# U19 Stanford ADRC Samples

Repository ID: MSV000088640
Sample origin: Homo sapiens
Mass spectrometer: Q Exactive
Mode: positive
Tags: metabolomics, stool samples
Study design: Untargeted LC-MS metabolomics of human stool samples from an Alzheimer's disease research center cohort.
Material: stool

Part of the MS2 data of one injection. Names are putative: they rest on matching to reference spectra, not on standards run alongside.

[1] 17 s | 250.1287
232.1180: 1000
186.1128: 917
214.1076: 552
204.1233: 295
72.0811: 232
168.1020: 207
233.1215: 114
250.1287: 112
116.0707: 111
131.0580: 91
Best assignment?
Ion C10H20NO6+, likely [M+H]+ of C10H19NO6; structure open. Class: Carboxylic acids and derivatives. Confidence 0.99.
Annotated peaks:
- m/z 250.1287 precursor
- m/z 232.1180 C10H18NO5+ (loss of H2O)
- m/z 214.1076 C10H16NO4+ (loss of 2 H2O)
- m/z 204.1233 C9H18NO4+ (loss of CH2O2)
- m/z 186.1128 C9H16NO3+ (loss of CH2O2 + H2O)
- m/z 168.1020 C9H14NO2+ (loss of CH6O4)
- m/z 116.0707 C5H10NO2+
- m/z 72.0811 C4H10N+
Structure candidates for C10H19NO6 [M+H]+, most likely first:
- CC(C)C(NCC1(O)OCC(O)C1O)C(=O)O (in silico) (0.14)
- CC(C)C(NCC(=O)C(O)C(O)CO)C(=O)O (0.13)
- O=C(O)CCCCNCC1(O)OCC(O)C1O (0.04)
- not listed (0.69)

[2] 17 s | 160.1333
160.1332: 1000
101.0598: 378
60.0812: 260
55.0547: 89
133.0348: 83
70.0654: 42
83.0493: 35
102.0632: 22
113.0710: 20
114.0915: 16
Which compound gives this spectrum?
The ion is C8H18NO2+. Confidence 1.00.
Annotated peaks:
- m/z 160.1332 precursor
- m/z 114.0915 C6H12NO+ (loss of C2H6O)
- m/z 101.0598 C5H9O2+ (loss of C3H9N)
- m/z 83.0493 C5H7O+ (loss of C3H11NO)
- m/z 70.0654 C4H8N+ (loss of C4H10O2)
- m/z 60.0812 C3H10N+
- m/z 55.0547 C4H7+

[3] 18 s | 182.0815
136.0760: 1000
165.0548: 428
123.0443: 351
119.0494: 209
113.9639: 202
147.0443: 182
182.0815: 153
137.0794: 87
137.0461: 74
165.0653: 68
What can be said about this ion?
Level 3: C9H11NO3 | [M+H]+ | Tyrosine or isomer | O=C(O)C(N)Cc1ccc(O)cc1.
Annotated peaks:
- m/z 182.0815 precursor
- m/z 165.0548 C9H9O3+ (loss of NH3)
- m/z 147.0443 C9H7O2+ (loss of H2O + NH3)
- m/z 136.0760 C8H10NO+ (loss of CH2O2)
- m/z 123.0443 C7H7O2+ (loss of C2H5NO)
- m/z 119.0494 C8H7O+ (loss of CH5NO2)

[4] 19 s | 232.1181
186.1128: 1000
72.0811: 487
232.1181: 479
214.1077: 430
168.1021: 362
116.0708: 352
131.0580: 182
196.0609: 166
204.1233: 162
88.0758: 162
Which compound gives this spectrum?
The ion is C10H18NO5+. Class: Carboxylic acids and derivatives. Confidence 0.99.
Annotated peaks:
- m/z 232.1181 precursor
- m/z 214.1077 C10H16NO4+ (loss of H2O)
- m/z 204.1233 C9H18NO4+ (loss of CO)
- m/z 186.1128 C9H16NO3+ (loss of CH2O2)
- m/z 168.1021 C9H14NO2+ (loss of CH2O2 + H2O)
- m/z 116.0708 C5H10NO2+
- m/z 88.0758 C4H10NO+
- m/z 72.0811 C4H10N+

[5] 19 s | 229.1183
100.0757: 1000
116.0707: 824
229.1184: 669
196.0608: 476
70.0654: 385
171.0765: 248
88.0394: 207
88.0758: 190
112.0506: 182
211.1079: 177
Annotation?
The ion is C10H17N2O4+. Confidence 1.00.
Annotated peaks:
- m/z 229.1184 precursor
- m/z 211.1079 C10H15N2O3+ (loss of H2O)
- m/z 171.0765 C7H11N2O3+ (loss of C3H6O)
- m/z 116.0707 C5H10NO2+
- m/z 100.0757 C5H10NO+
- m/z 88.0758 C4H10NO+
- m/z 88.0394 C3H6NO2+
- m/z 70.0654 C4H8N+

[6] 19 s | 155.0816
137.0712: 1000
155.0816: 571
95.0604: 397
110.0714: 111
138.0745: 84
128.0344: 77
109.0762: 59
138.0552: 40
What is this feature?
Ion C7H11N2O2+, likely [M+H]+ of C7H10N2O2; structure open. Confidence 0.98.
Annotated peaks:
- m/z 155.0816 precursor
- m/z 138.0552 C7H8NO2+ (loss of NH3)
- m/z 137.0712 C7H9N2O+ (loss of H2O)
- m/z 109.0762 C6H9N2+ (loss of CH2O2)
- m/z 95.0604 C5H7N2+ (loss of C2H4O2)
Structure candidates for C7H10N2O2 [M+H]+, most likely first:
- 3-(1-methylimidazol-4-yl)propanoic acid, Cn1cnc(CCC(=O)O)c1 (0.13)
- not listed (0.87)

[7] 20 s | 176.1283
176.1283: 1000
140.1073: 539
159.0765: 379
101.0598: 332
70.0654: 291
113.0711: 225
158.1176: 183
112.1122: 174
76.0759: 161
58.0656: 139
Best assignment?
Ion C8H18NO3+, likely [M+H]+ of C8H17NO3; structure open. Confidence 0.98.
Annotated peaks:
- m/z 176.1283 precursor
- m/z 158.1176 C8H16NO2+ (loss of H2O)
- m/z 140.1073 C8H14NO+ (loss of 2 H2O)
- m/z 112.1122 C7H14N+ (loss of CH2O2 + H2O)
- m/z 101.0598 C5H9O2+ (loss of C3H9NO)
- m/z 76.0759 C3H10NO+
- m/z 70.0654 C4H8N+
- m/z 58.0656 C3H8N+
Structure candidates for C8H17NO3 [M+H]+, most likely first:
- 5-(2-hydroxypropylamino)pentanoic acid, CC(O)CNCCCCC(=O)O (0.33)
- 5-(1-hydroxypropan-2-ylamino)pentanoic acid, CC(CO)NCCCCC(=O)O (0.06)
- not listed (0.61)

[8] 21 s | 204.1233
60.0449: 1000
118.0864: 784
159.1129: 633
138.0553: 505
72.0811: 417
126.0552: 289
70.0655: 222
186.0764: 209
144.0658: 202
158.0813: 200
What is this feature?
The ion is C9H18NO4+. Class: Carboxylic acids and derivatives. Confidence 1.00.
Annotated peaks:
- m/z 158.0813 C7H12NO3+ (loss of C2H6O)
- m/z 144.0658 C6H10NO3+ (loss of C3H8O)
- m/z 138.0553 C7H8NO2+ (loss of C2H10O2)
- m/z 126.0552 C6H8NO2+ (loss of C3H10O2)
- m/z 118.0864 C5H12NO2+ (loss of C4H6O2)
- m/z 72.0811 C4H10N+
- m/z 70.0655 C4H8N+
- m/z 60.0449 C2H6NO+

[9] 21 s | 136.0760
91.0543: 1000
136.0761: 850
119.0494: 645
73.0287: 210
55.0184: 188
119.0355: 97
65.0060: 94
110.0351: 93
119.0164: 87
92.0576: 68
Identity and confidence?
The ion is C8H10NO+. Possibly formed in the source. Confidence 1.00.
Annotated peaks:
- m/z 136.0761 precursor
- m/z 119.0494 C8H7O+ (loss of NH3)
- m/z 91.0543 C7H7+ (loss of CH3NO)
- m/z 55.0184 C3H3O+ (loss of C5H7N)

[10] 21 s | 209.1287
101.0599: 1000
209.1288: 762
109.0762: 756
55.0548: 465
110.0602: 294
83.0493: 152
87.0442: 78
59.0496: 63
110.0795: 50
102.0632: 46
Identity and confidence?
Ion formula probably C11H17N2O2+. Confidence 0.84.
Annotated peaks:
- m/z 209.1288 precursor
- m/z 110.0602 C6H8NO+ (loss of C5H9NO)
- m/z 109.0762 C6H9N2+
- m/z 101.0599 C5H9O2+
- m/z 87.0442 C4H7O2+
- m/z 83.0493 C5H7O+
- m/z 59.0496 C3H7O+
- m/z 55.0548 C4H7+

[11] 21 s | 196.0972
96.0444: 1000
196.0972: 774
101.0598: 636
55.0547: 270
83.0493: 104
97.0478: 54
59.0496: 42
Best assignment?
The ion is C10H14NO3+. Confidence 0.99.
Annotated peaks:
- m/z 196.0972 precursor
- m/z 101.0598 C5H9O2+ (loss of C5H5NO)
- m/z 96.0444 C5H6NO+
- m/z 83.0493 C5H7O+
- m/z 59.0496 C3H7O+
- m/z 55.0547 C4H7+
Structure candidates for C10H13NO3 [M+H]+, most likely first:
- 5-(4-oxo-1-pyridinyl)pentanoic acid, O=C(O)CCCCn1ccc(=O)cc1 (0.07)
- O=C([O-])CCCC[n+]1cccc(O)c1 (in silico) (0.03)
- not listed (0.90)

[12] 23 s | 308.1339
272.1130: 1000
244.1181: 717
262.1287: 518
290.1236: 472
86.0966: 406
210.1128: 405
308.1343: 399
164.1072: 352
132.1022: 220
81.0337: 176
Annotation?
Ion C12H22NO8+, likely [M+H]+ of C12H21NO8; structure open. Class: Carboxylic acids and derivatives. Confidence 0.99.
Annotated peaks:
- m/z 308.1343 precursor
- m/z 290.1236 C12H20NO7+ (loss of H2O)
- m/z 272.1130 C12H18NO6+ (loss of 2 H2O)
- m/z 262.1287 C11H20NO6+ (loss of CH2O2)
- m/z 244.1181 C11H18NO5+ (loss of CH2O2 + H2O)
- m/z 210.1128 C11H16NO3+ (loss of CH6O5)
- m/z 164.1072 C10H14NO+
- m/z 132.1022 C6H14NO2+
- m/z 86.0966 C5H12N+
- m/z 81.0337 C5H5O+
Structure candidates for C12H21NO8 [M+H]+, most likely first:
- CC(C)CC(NC(=O)C1OC(O)C(O)C(O)C1O)C(=O)O (in silico) (0.14)
- CCC(C)C(NC(=O)C1OC(O)C(O)C(O)C1O)C(=O)O (in silico) (0.03)
- not listed (0.83)

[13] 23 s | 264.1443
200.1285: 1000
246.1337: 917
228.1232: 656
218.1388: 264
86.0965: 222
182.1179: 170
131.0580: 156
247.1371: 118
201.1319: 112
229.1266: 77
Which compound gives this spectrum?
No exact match. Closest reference: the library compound, CC(C)CC(NC(C=O)C(O)C(O)C(O)CO)C(=O)O ([M+H]+ 294.1547), shifted by -30.0106 (-CH2O). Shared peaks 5, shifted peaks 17. That gives C11H21NO6 ([M+H]+). The formula is firmer than the structure.
Annotated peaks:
- m/z 246.1337 C11H20NO5+ (loss of H2O)
- m/z 228.1232 C11H18NO4+ (loss of 2 H2O)
- m/z 218.1388 C10H20NO4+ (loss of CH2O2)
- m/z 200.1285 C10H18NO3+ (loss of CH2O2 + H2O)
- m/z 182.1179 C10H16NO2+ (loss of CH6O4)
- m/z 86.0965 C5H12N+

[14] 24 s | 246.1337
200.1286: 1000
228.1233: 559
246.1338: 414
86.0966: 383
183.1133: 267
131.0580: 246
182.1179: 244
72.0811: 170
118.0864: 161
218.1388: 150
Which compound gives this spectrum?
The ion is C11H20NO5+. Class: Carboxylic acids and derivatives. Confidence 0.95.
Annotated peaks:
- m/z 246.1338 precursor
- m/z 228.1233 C11H18NO4+ (loss of H2O)
- m/z 218.1388 C10H20NO4+ (loss of CO)
- m/z 200.1286 C10H18NO3+ (loss of CH2O2)
- m/z 182.1179 C10H16NO2+ (loss of CH2O2 + H2O)
- m/z 118.0864 C5H12NO2+
- m/z 86.0966 C5H12N+
- m/z 72.0811 C4H10N+

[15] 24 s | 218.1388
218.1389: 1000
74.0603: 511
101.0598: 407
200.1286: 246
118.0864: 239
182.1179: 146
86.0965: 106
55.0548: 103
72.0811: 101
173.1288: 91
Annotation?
The ion is C10H20NO4+. Confidence 1.00.
Annotated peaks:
- m/z 218.1389 precursor
- m/z 200.1286 C10H18NO3+ (loss of H2O)
- m/z 182.1179 C10H16NO2+ (loss of 2 H2O)
- m/z 118.0864 C5H12NO2+
- m/z 101.0598 C5H9O2+
- m/z 86.0965 C5H12N+
- m/z 74.0603 C3H8NO+
- m/z 72.0811 C4H10N+
- m/z 55.0548 C4H7+

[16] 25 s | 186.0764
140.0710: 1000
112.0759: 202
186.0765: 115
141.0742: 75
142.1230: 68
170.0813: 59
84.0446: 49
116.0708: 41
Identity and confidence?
The ion is C8H12NO4+. Confidence 1.00.
Annotated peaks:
- m/z 186.0765 precursor
- m/z 140.0710 C7H10NO2+ (loss of CH2O2)
- m/z 116.0708 C5H10NO2+ (loss of C3H2O2)
- m/z 112.0759 C6H10NO+ (loss of C2H2O3)
- m/z 84.0446 C4H6NO+
Structure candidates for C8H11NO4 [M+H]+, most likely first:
- 1-(2-oxopropanoyl)pyrrolidine-2-carboxylic acid, CC(=O)C(=O)N1CCCC1C(=O)O (0.23)
- not listed (0.77)

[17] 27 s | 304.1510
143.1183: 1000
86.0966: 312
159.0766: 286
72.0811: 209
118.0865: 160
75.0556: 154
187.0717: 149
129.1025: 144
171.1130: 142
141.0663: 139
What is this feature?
Ion C12H22N3O6+, likely [M+H]+ of C12H21N3O6; structure open. Confidence 0.98.
Annotated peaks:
- m/z 187.0717 C7H11N2O4+
- m/z 171.1130 C8H15N2O2+
- m/z 159.0766 C6H11N2O3+
- m/z 143.1183 C7H15N2O+
- m/z 141.0663 C6H9N2O2+
- m/z 129.1025 C6H13N2O+
- m/z 118.0865 C5H12NO2+
- m/z 86.0966 C5H12N+
- m/z 75.0556 C2H7N2O+
- m/z 72.0811 C4H10N+
Structure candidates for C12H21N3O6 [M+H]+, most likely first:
- Gly-Ile-Asp, CCC(C)C(NC(=O)CN)C(=O)NC(CC(=O)O)C(=O)O (0.09)
- Gly-Leu-Asp, CC(C)CC(NC(=O)CN)C(=O)NC(CC(=O)O)C(=O)O (0.04)
- not listed (0.87)

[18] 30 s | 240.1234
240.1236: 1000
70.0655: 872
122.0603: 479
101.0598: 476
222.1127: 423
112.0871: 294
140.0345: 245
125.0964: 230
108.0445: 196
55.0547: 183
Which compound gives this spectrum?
The ion is C12H18NO4+. Confidence 0.99.
Annotated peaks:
- m/z 240.1236 precursor
- m/z 222.1127 C12H16NO3+ (loss of H2O)
- m/z 140.0345 C6H6NO3+
- m/z 125.0964 C8H13O+
- m/z 122.0603 C7H8NO+
- m/z 108.0445 C6H6NO+
- m/z 101.0598 C5H9O2+
- m/z 70.0655 C4H8N+
- m/z 55.0547 C4H7+

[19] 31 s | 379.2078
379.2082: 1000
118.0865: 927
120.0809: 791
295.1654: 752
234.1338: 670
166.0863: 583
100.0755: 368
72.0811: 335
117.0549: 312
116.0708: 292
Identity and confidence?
Ion C16H31N2O8+, likely [M+H]+ of C16H30N2O8; structure open. Confidence 0.97.
Annotated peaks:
- m/z 379.2082 precursor
- m/z 295.1654 C15H23N2O4+ (loss of CH8O4)
- m/z 234.1338 C10H20NO5+
- m/z 166.0863 C9H12NO2+
- m/z 120.0809 C8H10N+
- m/z 118.0865 C5H12NO2+
- m/z 117.0549 C5H9O3+
- m/z 116.0708 C5H10NO2+
- m/z 100.0755 C5H10NO+
- m/z 72.0811 C4H10N+
Structure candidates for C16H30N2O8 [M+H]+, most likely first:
- CC(C)C(NC(=O)C(NCC(=O)C(O)C(O)C(O)CO)C(C)C)C(=O)O (in silico) (0.14)
- not listed (0.86)

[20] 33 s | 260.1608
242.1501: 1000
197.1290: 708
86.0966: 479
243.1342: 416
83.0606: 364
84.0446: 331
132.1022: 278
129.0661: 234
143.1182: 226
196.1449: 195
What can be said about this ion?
Ion C11H22N3O4+, likely [M+H]+ of C11H21N3O4; structure open. Class: Carboxylic acids and derivatives. Confidence 1.00.
Annotated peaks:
- m/z 243.1342 C11H19N2O4+ (loss of NH3)
- m/z 242.1501 C11H20N3O3+ (loss of H2O)
- m/z 197.1290 C10H17N2O2+ (loss of CH5NO2)
- m/z 196.1449 C10H18N3O+ (loss of CH2O2 + H2O)
- m/z 143.1182 C7H15N2O+
- m/z 132.1022 C6H14NO2+
- m/z 129.0661 C5H9N2O2+
- m/z 86.0966 C5H12N+
- m/z 84.0446 C4H6NO+
- m/z 83.0606 C4H7N2+
Structure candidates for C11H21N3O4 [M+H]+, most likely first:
- Gln-Ile, CCC(C)C(NC(=O)C(N)CCC(N)=O)C(=O)O (0.10)
- Gln-Leu, CC(C)CC(NC(=O)C(N)CCC(N)=O)C(=O)O (0.06)
- not listed (0.84)

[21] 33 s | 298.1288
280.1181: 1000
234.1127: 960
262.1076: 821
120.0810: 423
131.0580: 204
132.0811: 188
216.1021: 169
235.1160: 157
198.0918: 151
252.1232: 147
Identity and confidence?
Level 3: related to the [M+H]+ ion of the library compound, O=CC(NC(Cc1ccccc1)C(=O)O)C(O)C(O)C(O)CO, with -CH2O (-30.0106 Da). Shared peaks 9, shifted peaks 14. So [M+H]+ of C14H19NO6. The scaffold is a hypothesis.
Annotated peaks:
- m/z 280.1181 C14H18NO5+ (loss of H2O)
- m/z 262.1076 C14H16NO4+ (loss of 2 H2O)
- m/z 252.1232 C13H18NO4+ (loss of CH2O2)
- m/z 234.1127 C13H16NO3+ (loss of CH2O2 + H2O)
- m/z 216.1021 C13H14NO2+ (loss of CH6O4)
- m/z 198.0918 C13H12NO+
- m/z 132.0811 C9H10N+
- m/z 120.0810 C8H10N+

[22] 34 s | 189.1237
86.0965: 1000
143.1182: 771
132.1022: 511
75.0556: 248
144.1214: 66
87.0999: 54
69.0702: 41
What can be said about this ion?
Ion C8H17N2O3+, likely [M+H]+ of C8H16N2O3; structure open. Class: Carboxylic acids and derivatives. Confidence 0.96.
Annotated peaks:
- m/z 143.1182 C7H15N2O+ (loss of CH2O2)
- m/z 132.1022 C6H14NO2+ (loss of C2H3NO)
- m/z 86.0965 C5H12N+
- m/z 75.0556 C2H7N2O+
- m/z 69.0702 C5H9+
Structure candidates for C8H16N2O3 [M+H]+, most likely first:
- Gly-Ile, CCC(C)C(NC(=O)CN)C(=O)O (0.15)
- Gly-Leu, CC(C)CC(NC(=O)CN)C(=O)O (0.12)
- not listed (0.73)

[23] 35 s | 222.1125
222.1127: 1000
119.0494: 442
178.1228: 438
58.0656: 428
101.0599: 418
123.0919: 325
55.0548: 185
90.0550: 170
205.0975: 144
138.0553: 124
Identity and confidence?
The ion is C12H16NO3+. Confidence 0.99.
Annotated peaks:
- m/z 222.1127 precursor
- m/z 178.1228 C11H16NO+ (loss of CO2)
- m/z 138.0553 C7H8NO2+ (loss of C5H8O)
- m/z 119.0494 C8H7O+
- m/z 101.0599 C5H9O2+
- m/z 90.0550 C3H8NO2+
- m/z 58.0656 C3H8N+
- m/z 55.0548 C4H7+

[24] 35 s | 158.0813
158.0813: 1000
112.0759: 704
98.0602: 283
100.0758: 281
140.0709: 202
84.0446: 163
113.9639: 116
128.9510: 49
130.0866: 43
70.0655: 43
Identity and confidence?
Ion C7H12NO3+, likely [M+H]+ of C7H11NO3; structure open. Confidence 0.85.
Annotated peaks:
- m/z 158.0813 precursor
- m/z 140.0709 C7H10NO2+ (loss of H2O)
- m/z 130.0866 C6H12NO2+ (loss of CO)
- m/z 112.0759 C6H10NO+ (loss of CH2O2)
- m/z 100.0758 C5H10NO+ (loss of C2H2O2)
- m/z 98.0602 C5H8NO+ (loss of C2H4O2)
- m/z 84.0446 C4H6NO+ (loss of C3H6O2)
- m/z 70.0655 C4H8N+ (loss of C3H4O3)
Structure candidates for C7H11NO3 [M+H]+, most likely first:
- 1-ethyl-5-oxopyrrolidine-2-carboxylic acid, CCN1C(=O)CCC1C(=O)O (0.16)
- N-acetylproline, CC(=O)N1CCCC1C(=O)O (0.03)
- not listed (0.81)

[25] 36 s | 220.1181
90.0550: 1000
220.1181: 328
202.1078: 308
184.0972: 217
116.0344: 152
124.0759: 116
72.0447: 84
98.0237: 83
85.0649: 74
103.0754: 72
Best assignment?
[M+H]+ of pantothenic acid (C9H17NO5); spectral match. O=C(O)CCNC(=O)C(O)C(C)(C)CO. Belongs to Organooxygen compounds.
Annotated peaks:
- m/z 220.1181 precursor
- m/z 202.1078 C9H16NO4+ (loss of H2O)
- m/z 184.0972 C9H14NO3+ (loss of 2 H2O)
- m/z 124.0759 C7H10NO+ (loss of C2H8O4)
- m/z 116.0344 C4H6NO3+ (piece *C(=O)NCCC(=O)O)
- m/z 103.0754 C5H11O2+ (piece *C(O)C(C)(C)CO)
- m/z 98.0237 C4H4NO2+
- m/z 90.0550 C3H8NO2+
- m/z 85.0649 C5H9O+
- m/z 72.0447 C3H6NO+

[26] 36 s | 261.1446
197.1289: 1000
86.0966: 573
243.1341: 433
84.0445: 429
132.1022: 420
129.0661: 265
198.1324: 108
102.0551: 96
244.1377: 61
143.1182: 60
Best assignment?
Ion C11H21N2O5+, likely [M+H]+ of C11H20N2O5; structure open. Class: Carboxylic acids and derivatives. Confidence 0.99.
Annotated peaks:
- m/z 243.1341 C11H19N2O4+ (loss of H2O)
- m/z 197.1289 C10H17N2O2+ (loss of CH2O2 + H2O)
- m/z 143.1182 C7H15N2O+
- m/z 132.1022 C6H14NO2+
- m/z 129.0661 C5H9N2O2+
- m/z 102.0551 C4H8NO2+
- m/z 86.0966 C5H12N+
- m/z 84.0445 C4H6NO+
Structure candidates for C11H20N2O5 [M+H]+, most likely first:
- glutamylisoleucine, CCC(C)C(NC(=O)C(N)CCC(=O)O)C(=O)O (0.43)
- Glu-Leu, CC(C)CC(NC(=O)C(N)CCC(=O)O)C(=O)O (0.03)
- gamma-Glu-Ile, CCC(C)C(NC(=O)CCC(N)C(=O)O)C(=O)O (0.03)
- not listed (0.51)

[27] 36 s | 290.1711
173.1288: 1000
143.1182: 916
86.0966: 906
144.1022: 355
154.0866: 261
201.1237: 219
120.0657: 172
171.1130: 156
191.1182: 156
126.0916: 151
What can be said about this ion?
Ion C12H24N3O5+, likely [M+H]+ of C12H23N3O5; structure open. Confidence 1.00.
Annotated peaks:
- m/z 201.1237 C9H17N2O3+ (loss of C3H7NO2)
- m/z 191.1182 C11H15N2O+ (loss of CH9NO4)
- m/z 173.1288 C8H17N2O2+
- m/z 171.1130 C8H15N2O2+
- m/z 154.0866 C8H12NO2+
- m/z 144.1022 C7H14NO2+
- m/z 143.1182 C7H15N2O+
- m/z 126.0916 C7H12NO+
- m/z 120.0657 C4H10NO3+
- m/z 86.0966 C5H12N+

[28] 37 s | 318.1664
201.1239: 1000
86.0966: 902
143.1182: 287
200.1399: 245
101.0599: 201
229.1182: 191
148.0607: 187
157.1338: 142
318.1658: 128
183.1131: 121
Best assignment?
Ion C13H24N3O6+, likely [M+H]+ of C13H23N3O6; structure open. Class: Polypeptides. Confidence 0.97.
Annotated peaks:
- m/z 318.1658 precursor
- m/z 229.1182 C10H17N2O4+ (loss of C3H7NO2)
- m/z 201.1239 C9H17N2O3+
- m/z 200.1399 C9H18N3O2+
- m/z 183.1131 C9H15N2O2+
- m/z 157.1338 C8H17N2O+
- m/z 148.0607 C5H10NO4+
- m/z 143.1182 C7H15N2O+
- m/z 101.0599 C5H9O2+
- m/z 86.0966 C5H12N+

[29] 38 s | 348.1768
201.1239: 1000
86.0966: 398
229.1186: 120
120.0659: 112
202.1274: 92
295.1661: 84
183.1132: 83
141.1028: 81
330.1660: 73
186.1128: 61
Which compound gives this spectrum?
Ion C14H26N3O7+, likely [M+H]+ of C14H25N3O7; structure open. Class: Polypeptides. Confidence 0.99.
Annotated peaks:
- m/z 330.1660 C14H24N3O6+ (loss of H2O)
- m/z 229.1186 C10H17N2O4+
- m/z 201.1239 C9H17N2O3+
- m/z 186.1128 C9H16NO3+
- m/z 183.1132 C9H15N2O2+
- m/z 141.1028 C7H13N2O+
- m/z 120.0659 C4H10NO3+
- m/z 86.0966 C5H12N+

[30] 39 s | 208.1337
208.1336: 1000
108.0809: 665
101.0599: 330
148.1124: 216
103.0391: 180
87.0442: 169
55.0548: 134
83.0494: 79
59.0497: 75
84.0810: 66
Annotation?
The ion is C12H18NO2+. Confidence 1.00.
Annotated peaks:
- m/z 208.1336 precursor
- m/z 148.1124 C10H14N+ (loss of C2H4O2)
- m/z 108.0809 C7H10N+
- m/z 101.0599 C5H9O2+
- m/z 87.0442 C4H7O2+
- m/z 84.0810 C5H10N+
- m/z 83.0494 C5H7O+
- m/z 59.0497 C3H7O+
- m/z 55.0548 C4H7+
